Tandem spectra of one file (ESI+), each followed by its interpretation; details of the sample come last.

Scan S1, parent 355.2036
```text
355.204:999 "C19H32O4P+ precursor"
175.016:973 "C6H8O4P+"
229.063:670 "C10H14O4P+"
85.101:102 "C6H13+"
301.156:50 "C15H26O4P+"
187.016:47 "C7H8O4P+"
```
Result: Ion C19H32O4P+, likely [M+H]+ of C19H31O4P; structure open. Likely class: Organic phosphoric acids and derivatives. (p = 0.93). Retention time: 10.7 min.

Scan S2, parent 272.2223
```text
240.196:999 "C14H26NO2+"
194.190:235 "C13H24N+"
177.164:172 "C13H21+"
199.169:170 "C12H23O2+"
95.087:159
181.159:155 "C12H21O+"
163.148:142 "C12H19+"
121.101:133 "C9H13+"
222.185:115 "C14H24NO+"
81.072:97
107.087:92
195.174:84 "C13H23O+"
97.103:83
83.087:75
```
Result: Ion C15H30NO3+, likely [M+H]+ of C15H29NO3; structure open. (p = 0.97). Retention time: 9.5 min.

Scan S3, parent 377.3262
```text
89.060:999
195.123:545 "C8H19O5+"
133.086:493
151.097:108 "C6H15O4+"
177.113:96
107.070:74 "C4H11O3+"
298.180:51
```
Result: Ion C21H45O5+, likely [M+H]+ of C21H44O5; structure open. (p = 0.98). Retention time: 11.0 min.
Ranked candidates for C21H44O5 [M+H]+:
- 2-[2-[2-(2-tridecoxyethoxy)ethoxy]ethoxy]ethanol, CCCCCCCCCCCCCOCCOCCOCCOCCO (0.46)
- 2-[2-[2-[2-(11-methyldodecoxy)ethoxy]ethoxy]ethoxy]ethanol, CC(C)CCCCCCCCCCOCCOCCOCCOCCO (0.03)
- other (0.51)

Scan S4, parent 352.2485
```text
307.191:999 "C18H27O4+"
205.123:831 "C13H17O2+"
233.118:607
103.039:601 "C4H7O3+"
87.044:574 "C4H7O2+"
83.086:546 "C6H11+"
163.097:472 "C7H15O4+"
89.060:460
107.086:433 "C8H11+"
289.180:393 "C18H25O3+"
261.186:341 "C17H25O2+"
271.170:329 "C18H23O2+"
147.102:267 "C7H15O3+"
352.249:255 "C20H34NO4+ precursor"
```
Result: Tentative composition C20H34NO4+. (p = 0.81). Retention time: 9.9 min.

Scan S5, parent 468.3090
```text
104.107:999 "C5H14NO+"
184.073:989 "C5H15NO4P+"
210.186:313 "C13H24NO+"
468.311:221 "C22H47NO7P+ precursor"
101.060:196 "C5H9O2+"
107.086:193 "C8H11+"
86.096:182 "C5H12N+"
211.189:179
87.044:174 "C4H7O2+"
149.096:161 "C10H13O+"
121.101:157 "C9H13+"
89.060:144 "C4H9O2+"
228.196:136 "C13H26NO2+"
349.200:131
```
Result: Level 3: LPC 14:0 | C22H46NO7P | [M+H]+. The spectrum gives chain length, not branching or attachment site. Retention time: 9.5 min.

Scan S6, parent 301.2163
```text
283.206:999 "C20H27O+"
241.195:964 "C18H25+"
151.112:722 "C10H15O+"
149.096:669 "C10H13O+"
107.086:654 "C8H11+"
259.206:385 "C18H27O+"
109.101:360 "C8H13+"
301.216:185 "C20H29O2+ precursor"
133.101:178
240.187:133 "C18H24+•"
171.117:117 "C13H15+"
199.148:116 "C15H19+"
241.159:105 "C17H21O+"
157.101:93 "C12H13+"
```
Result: Composition C20H29O2+; not identified further. (p = 1.00). Retention time: 10.4 min.

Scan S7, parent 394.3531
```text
89.060:999
195.123:893 "C8H19O5+"
377.327:734 "C21H45O5+"
133.086:663
85.101:488 "C6H13+"
85.065:320 "C5H9O+"
113.096:207 "C7H13O+"
177.113:142
151.097:103 "C6H15O4+"
313.350:58
87.044:53 "C4H7O2+"
107.070:53 "C4H11O3+"
99.117:44 "C7H15+"
313.384:39
```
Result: Ion C21H48NO5+, likely [M+NH4]+ of C21H44O5; structure open. Likely class: Organooxygen compounds. (p = 0.97). Retention time: 10.7 min.
Ranked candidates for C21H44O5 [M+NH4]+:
- 2-[2-[2-(2-tridecoxyethoxy)ethoxy]ethoxy]ethanol, CCCCCCCCCCCCCOCCOCCOCCOCCO (0.39)
- 2-[2-[2-[2-(11-methyldodecoxy)ethoxy]ethoxy]ethoxy]ethanol, CC(C)CCCCCCCCCCOCCOCCOCCOCCO (0.11)
- CCCCCCCCCC(C)CCOCCOCCOCCOCCO (in silico) (0.03)
- other (0.47)

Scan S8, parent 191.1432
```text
191.143:999 "C13H19O+ precursor"
97.065:208 "C6H9O+"
133.101:121
95.086:71 "C7H11+"
135.081:64 "C9H11O+"
173.133:52 "C13H17+"
131.086:49 "C10H11+"
121.101:48 "C9H13+"
107.086:32 "C8H11+"
121.065:15 "C8H9O+"
119.086:12 "C9H11+"
145.101:12 "C11H13+"
147.117:12 "C11H15+"
105.070:9 "C8H9+"
```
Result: Ion C13H19O+, likely [M+H]+ of C13H18O; structure open. (p = 0.89). Retention time: 9.3 min.
Ranked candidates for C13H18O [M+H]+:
- 4a,5,6-trimethyl-3,4,5,6-tetrahydronaphthalen-2-one, CC1C=CC2=CC(=O)CCC2(C)C1C (0.11)
- 4a,6,6-trimethyl-4,5-dihydro-3H-naphthalen-2-one, CC1(C)C=CC2=CC(=O)CCC2(C)C1 (0.11)
- other (0.78)

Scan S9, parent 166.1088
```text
125.082:999 "C5H9N4+"
166.109:284 "C7H12N5+ precursor"
124.087:202 "C6H10N3+"
149.082:164 "C7H9N4+"
83.024:69
84.028:40
```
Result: Composition C7H12N5+; not identified further. (p = 1.00). Retention time: 12.2 min.

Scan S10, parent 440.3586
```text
173.154:999 "C10H21O2+"
115.112:549 "C7H15O+"
117.091:399 "C6H13O2+"
423.332:159 "C22H47O7+"
169.122:110 "C10H17O2+"
89.060:88 "C4H9O2+"
175.133:77 "C9H19O3+"
231.195:71 "C13H27O3+"
101.096:67 "C6H13O+"
123.117:64 "C9H15+"
133.065:54 "C9H9O+"
199.167:48
133.086:44
81.070:44 "C6H9+"
```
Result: Ion C22H50NO7+, likely [M+NH4]+ of C22H46O7; structure open. (p = 0.96). Retention time: 9.9 min.
Ranked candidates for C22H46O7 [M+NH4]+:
- CCCCOCC(C)OCC(C)OCC(C)OCC(C)OCC(C)OCC(C)O (0.24)
- CCCCOC(C)COC(C)COC(C)COC(C)COC(C)COC(C)CO (0.07)
- other (0.69)

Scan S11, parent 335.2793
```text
89.060:999
133.086:360
85.101:218 "C6H13+"
195.123:218 "C8H19O5+"
177.112:63
335.276:62 "C18H39O5+ precursor"
151.097:53 "C6H15O4+"
107.070:50 "C4H11O3+"
107.086:38
83.086:33
229.217:21
```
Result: Ion C18H39O5+, likely [M+H]+ of C18H38O5; structure open. (p = 0.99). Retention time: 10.2 min.
Ranked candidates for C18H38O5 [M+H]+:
- 2-[2-[2-(2-decoxyethoxy)ethoxy]ethoxy]ethanol, CCCCCCCCCCOCCOCCOCCOCCO (0.30)
- 2-[2-[2-[2-(3-methylnonoxy)ethoxy]ethoxy]ethoxy]ethanol, CCCCCCC(C)CCOCCOCCOCCOCCO (0.07)
- 2-[2-[2-[2-(8-methylnonoxy)ethoxy]ethoxy]ethoxy]ethanol, CC(C)CCCCCCCOCCOCCOCCOCCO (0.06)
- 2-[2-[2-[2-(7-methylnonoxy)ethoxy]ethoxy]ethoxy]ethanol, CCC(C)CCCCCCOCCOCCOCCOCCO (0.03)
- other (0.54)

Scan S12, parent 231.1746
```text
231.175:999 "C16H23O+ precursor"
189.164:104 "C14H21+"
133.101:94
184.889:68
175.112:62 "C12H15O+"
187.148:44 "C14H19+"
213.165:40 "C16H21+"
145.101:34 "C11H13+"
216.149:32
91.892:31
188.956:29
86.995:25
```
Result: Composition C16H23O+; not identified further. (p = 0.96). Retention time: 10.3 min.
Ranked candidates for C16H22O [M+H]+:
- 1-(1,1,4,6,7-pentamethyl-2,3-dihydroinden-5-yl)ethanone, CC(=O)c1c(C)c(C)c2c(c1C)CCC2(C)C (0.08)
- 1-(1,1,3,3,6-pentamethyl-2H-inden-5-yl)ethanone, CC(=O)c1cc2c(cc1C)C(C)(C)CC2(C)C (0.06)
- other (0.86)

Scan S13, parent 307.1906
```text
205.123:999 "C13H17O2+"
107.086:893 "C8H11+"
83.086:538 "C6H11+"
135.081:457 "C9H11O+"
159.117:431 "C12H15+"
271.170:402 "C18H23O2+"
233.117:368 "C14H17O3+"
187.112:361 "C13H15O+"
165.091:348 "C10H13O2+"
243.175:304 "C17H23O+"
109.101:303 "C8H13+"
261.185:229 "C17H25O2+"
289.180:213 "C18H25O3+"
153.091:207 "C9H13O2+"
```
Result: Composition C18H27O4+; not identified further. (p = 1.00). Retention time: 9.9 min.

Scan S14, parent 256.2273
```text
95.086:999 "C7H11+"
81.070:734 "C6H9+"
203.180:734 "C15H23+"
97.101:725 "C7H13+"
109.101:524 "C8H13+"
83.086:521 "C6H11+"
221.190:465 "C15H25O+"
121.101:440 "C9H13+"
256.227:354 "C15H30NO2+ precursor"
111.117:309 "C8H15+"
123.117:305 "C9H15+"
147.117:295
133.101:283
139.112:211 "C9H15O+"
```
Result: Composition C15H30NO2+; not identified further. (p = 0.99). Retention time: 10.0 min.

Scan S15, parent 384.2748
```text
307.191:999 "C18H27O4+"
205.123:479 "C13H17O2+"
83.086:457 "C6H11+"
233.118:448
251.128:446
234.157:345
265.198:295
317.175:294
339.217:288 "C19H31O5+"
289.180:287 "C18H25O3+"
109.101:242 "C8H13+"
107.086:218 "C8H11+"
335.185:213
95.086:187 "C7H11+"
```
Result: Composition C21H38NO5+; not identified further. (p = 0.96). Retention time: 9.7 min.

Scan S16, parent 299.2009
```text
149.096:999 "C10H13O+"
299.201:307 "C20H27O2+ precursor"
107.086:186 "C8H11+"
239.180:68 "C18H23+"
257.190:60 "C18H25O+"
281.189:50 "C20H25O+"
215.180:26
184.889:24
151.112:23
121.101:21
197.133:21
```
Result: Composition C20H27O2+; not identified further. (p = 1.00). Retention time: 10.0 min.

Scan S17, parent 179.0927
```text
137.082:999 "C6H9N4+"
95.061:234 "C5H7N2+"
179.093:213 "C8H11N4O+ precursor"
97.040:166 "C4H5N2O+"
138.066:49 "C6H8N3O+"
120.056:49 "C6H6N3+"
110.071:41 "C5H8N3+"
122.071:35
162.086:32
96.056:30
138.103:22
161.082:22
162.103:20
97.076:20
```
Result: Composition C8H11N4O+; not identified further. (p = 0.96). Retention time: 11.9 min.

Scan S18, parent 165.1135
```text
83.061:999 "C4H7N2+"
124.087:877 "C6H10N3+"
165.114:466 "C8H13N4+ precursor"
107.060:435 "C6H7N2+"
148.087:330 "C8H10N3+"
123.092:25
```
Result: Composition C8H13N4+; not identified further. (p = 1.00). Retention time: 13.0 min.

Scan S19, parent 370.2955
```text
227.128:999 "C12H19O4+"
121.065:808 "C8H9O+"
165.091:569 "C10H13O2+"
89.060:300
85.101:220 "C6H13+"
133.086:199
93.070:105 "C7H9+"
139.076:82 "C8H11O2+"
209.117:49
147.081:45 "C10H11O+"
95.049:45 "C6H7O+"
183.102:23
91.054:21
```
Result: Ion C21H40NO4+, likely [M+NH4]+ of C21H36O4; structure open. (p = 0.99). Retention time: 10.6 min.
Ranked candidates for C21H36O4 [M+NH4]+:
- CCCCCCC(C)(C)c1ccc(OCCOCCOCCO)cc1 (0.29)
- other (0.71)

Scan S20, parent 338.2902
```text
89.060:999
321.264:435 "C17H37O5+"
133.086:414
195.123:348 "C8H19O5+"
85.101:187 "C6H13+"
177.112:94
151.097:58 "C6H15O4+"
215.201:57
107.070:50 "C4H11O3+"
```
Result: Ion C17H40NO5+, likely [M+NH4]+ of C17H36O5; structure open. (p = 1.00). Retention time: 9.9 min.
Ranked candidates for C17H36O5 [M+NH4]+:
- 2-[2-[2-(2-nonoxyethoxy)ethoxy]ethoxy]ethanol, CCCCCCCCCOCCOCCOCCOCCO (0.34)
- 2-[2-[2-[2-(7-methyloctoxy)ethoxy]ethoxy]ethoxy]ethanol, CC(C)CCCCCCOCCOCCOCCOCCO (0.06)
- other (0.60)

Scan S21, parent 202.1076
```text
202.107:999 "C9H16NO4+ precursor"
130.086:858 "C6H12NO2+"
144.102:156 "C7H14NO2+"
161.082:40
156.102:35 "C8H14NO2+"
84.081:34
98.097:26
```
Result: Composition C9H16NO4+; not identified further. Likely class: Carboxylic acids and derivatives. (p = 1.00). Retention time: 13.0 min.

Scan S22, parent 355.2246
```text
199.073:999 "C6H16O5P+"
98.984:261 "H4O4P+"
255.136:258 "C10H24O5P+"
101.096:224 "C6H13O+"
83.086:193 "C6H11+"
143.011:160 "C2H8O5P+"
299.162:119 "C12H28O6P+"
355.225:82 "C16H36O6P+ precursor"
125.000:77 "C2H6O4P+"
```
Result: Ion C16H36O6P+, likely [M+H]+ of C16H35O6P; structure open. (p = 0.99). Retention time: 10.2 min.
Ranked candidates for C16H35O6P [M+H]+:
- CCCCOCCOP(=O)(OCCCC)OCCOCCCC (in silico) (0.22)
- other (0.78)

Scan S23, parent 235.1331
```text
235.133:999 "C14H19O3+ precursor"
161.060:156 "C10H9O2+"
217.123:135 "C14H17O2+"
189.127:74 "C13H17O+"
175.112:57 "C12H15O+"
179.070:52 "C10H11O3+"
151.076:42 "C9H11O2+"
175.076:39 "C11H11O2+"
149.060:35 "C9H9O2+"
193.086:31 "C11H13O3+"
162.068:26 "C10H10O2+•"
147.080:25 "C10H11O+"
207.139:25 "C13H19O2+"
193.122:19 "C12H17O2+"
```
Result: Composition C14H19O3+; not identified further. (p = 1.00). Retention time: 9.5 min.

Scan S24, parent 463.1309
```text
299.062:999 "C16H9F2N2O2+"
223.064:696
225.043:623
355.071:244 "C19H13F2N2OS+"
281.051:195
167.055:163
285.010:160
91.058:126 "C4H11S+"
227.024:107
149.045:99
283.030:92
297.082:73 "C20H10FN2+"
133.064:54
200.165:46
```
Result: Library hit: CC1CN(c2ccc(OC(F)(F)F)cc2)CC(C)N1S(=O)(=O)c1cccc2c1CC(C(=O)O)C2; C23H25F3N2O5S; [M+H-2H2O]+. Retention time: 10.8 min.

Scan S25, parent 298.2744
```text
95.086:999 "C7H11+"
109.101:716 "C8H13+"
83.086:672 "C6H11+"
81.070:660 "C6H9+"
97.101:629 "C7H13+"
263.237:438 "C18H31O+"
123.117:328 "C9H15+"
298.275:280 "C18H36NO2+ precursor"
111.117:260 "C8H15+"
281.248:232 "C18H33O2+"
149.133:180 "C11H17+"
245.227:161 "C18H29+"
235.242:159 "C17H31+"
163.148:147 "C12H19+"
```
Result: Composition C18H36NO2+; not identified further. (p = 1.00). Retention time: 10.2 min.

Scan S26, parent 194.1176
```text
194.117:999 "C11H16NO2+ precursor"
135.044:393 "C8H7O2+"
135.117:150 "C10H15+"
122.097:57 "C8H12N+"
93.070:54 "C7H9+"
87.044:47 "C4H7O2+"
152.144:30
107.086:30 "C8H11+"
176.107:28 "C11H14NO+"
148.112:26 "C10H14N+"
108.081:24 "C7H10N+"
107.049:22 "C7H7O+"
109.102:10
121.076:10
```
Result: Composition C11H16NO2+; not identified further. (p = 0.99). Retention time: 13.0 min.
Ranked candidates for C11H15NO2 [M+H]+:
- 2-phenyl-2-(propylamino)acetic acid, CCCNC(C(=O)O)c1ccccc1 (0.34)
- other (0.66)

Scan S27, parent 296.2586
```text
81.070:999 "C6H9+"
95.086:912 "C7H11+"
279.232:637 "C18H31O2+"
109.101:636 "C8H13+"
141.127:562 "C9H17O+"
261.221:538 "C18H29O+"
121.101:495 "C9H13+"
123.117:455 "C9H15+"
93.070:315 "C7H9+"
243.211:314 "C18H27+"
135.117:283 "C10H15+"
107.086:282 "C8H11+"
183.138:231 "C11H19O2+"
97.101:211 "C7H13+"
```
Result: Composition C18H34NO2+; not identified further. (p = 1.00). Retention time: 10.1 min.

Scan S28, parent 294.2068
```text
221.118:999 "C13H17O3+"
203.107:424
161.096:318 "C11H13O+"
165.055:172 "C9H9O3+"
175.112:96 "C12H15O+"
179.107:83 "C11H15O2+"
277.180:26
```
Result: Composition C17H28NO3+; not identified further. Likely class: Benzene and substituted derivatives. (p = 1.00). Retention time: 10.3 min.

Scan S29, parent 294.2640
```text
89.060:999
151.097:843 "C6H15O4+"
133.086:301
277.238:272 "C15H33O4+"
85.101:184 "C6H13+"
107.070:53 "C4H11O3+"
215.201:27
```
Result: Ion C15H36NO4+, likely [M+NH4]+ of C15H32O4; structure open. Likely class: Organooxygen compounds. (p = 0.99). Retention time: 9.9 min.
Ranked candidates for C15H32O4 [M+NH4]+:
- 2-[2-(2-nonoxyethoxy)ethoxy]ethanol, CCCCCCCCCOCCOCCOCCO (0.45)
- 2-[2-[2-(7-methyloctoxy)ethoxy]ethoxy]ethanol, CC(C)CCCCCCOCCOCCOCCO (0.04)
- other (0.51)

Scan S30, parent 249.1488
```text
85.065:999 "C5H9O+"
135.081:244 "C9H11O+"
149.060:215 "C9H9O2+"
175.112:169 "C12H15O+"
107.049:58 "C7H7O+"
249.149:51 "C15H21O3+ precursor"
```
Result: Composition C15H21O3+; not identified further. (p = 1.00). Retention time: 9.7 min.

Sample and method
Source given for the study: Ocean Environmental Samples
MS platform: Q Exactive
Method: Q Exactive
Dataset: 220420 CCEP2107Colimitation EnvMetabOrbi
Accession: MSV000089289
